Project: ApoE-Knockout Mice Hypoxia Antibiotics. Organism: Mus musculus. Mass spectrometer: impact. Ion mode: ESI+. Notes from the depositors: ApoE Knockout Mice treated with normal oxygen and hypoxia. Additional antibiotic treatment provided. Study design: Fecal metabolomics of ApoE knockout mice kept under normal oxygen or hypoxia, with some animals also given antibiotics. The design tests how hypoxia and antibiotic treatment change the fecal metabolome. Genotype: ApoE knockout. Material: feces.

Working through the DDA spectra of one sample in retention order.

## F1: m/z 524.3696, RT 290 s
strong (>30%): 184.0735 [C5H15NO4P+]
medium (5-30%): 86.0951 104.1071 [C5H14NO+] 125.0012 185.0760 341.3023 506.3577 [C26H53NO6P+ (loss of H2O)] 524.3752 [C26H55NO7P+ (precursor)]
weak (<5%): 105.1094 171.1256 186.0801 258.1052 267.2699 367.3057
Which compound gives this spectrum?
Level 3: LPC 18:0 | C26H54NO7P | [M+H]+.

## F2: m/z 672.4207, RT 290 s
strong (>30%): 146.9817 [C2H5NaO4P+] 489.3531 [C28H50NaO5+ (loss of C5H14NO4P)] 490.3550 613.3466 [C30H55NaO9P+ (loss of C3H9N)] 614.3481
medium (5-30%): 81.0733 97.0304 126.0531 [C4H9NNaO2+] 138.0555 [C7H8NO2+] 173.1192 [C12H15N+•] 184.0722 282.2754 467.3670 672.4244 [C33H64NNaO9P+ (precursor)]
Identity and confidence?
Lipid PC 25:1;O (C33H64NO9P, [M+Na]+); chains and positions are not fixed. (p = 0.91)

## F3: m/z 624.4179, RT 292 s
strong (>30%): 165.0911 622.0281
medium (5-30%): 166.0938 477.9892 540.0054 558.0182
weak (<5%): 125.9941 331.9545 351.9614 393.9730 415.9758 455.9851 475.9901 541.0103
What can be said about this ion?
No confident match or formula.

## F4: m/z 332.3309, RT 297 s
strong (>30%): 91.0545 [C7H7+] 240.2681 [C16H34N+ (loss of C7H8)] 332.3309 [C23H42N+ (precursor)]
medium (5-30%): 92.0578 241.2717
weak (<5%): 242.2773
What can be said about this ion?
[M]+ of C23H42N: Benzyl-dimethyl-tetradecylammonium, CCCCCCCCCCCCCC[N+](C)(C)Cc1ccccc1, or an isomer much like it. Class: Benzene and substituted derivatives. (p = 0.97).
Chance of each structure for C23H42N [M]+: Benzyl-dimethyl-tetradecylammonium, CCCCCCCCCCCCCC[N+](C)(C)Cc1ccccc1: 0.97 | none of these: 0.03

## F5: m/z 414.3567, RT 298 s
strong (>30%): 85.0279 [C4H5O2+] 144.1031 277.2137 414.3581 [C24H48NO4+ (precursor)]
medium (5-30%): 107.0836 109.1014 [C8H13+] 121.0996 133.1028 135.1164 [C10H15+] 145.1042 173.0969 195.1376 [C12H19O2+] 355.2822 [C21H39O4+ (loss of C3H9N)] 367.2974
What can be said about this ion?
Level 3: CAR 17:0 | C24H47NO4 | [M+H]+.
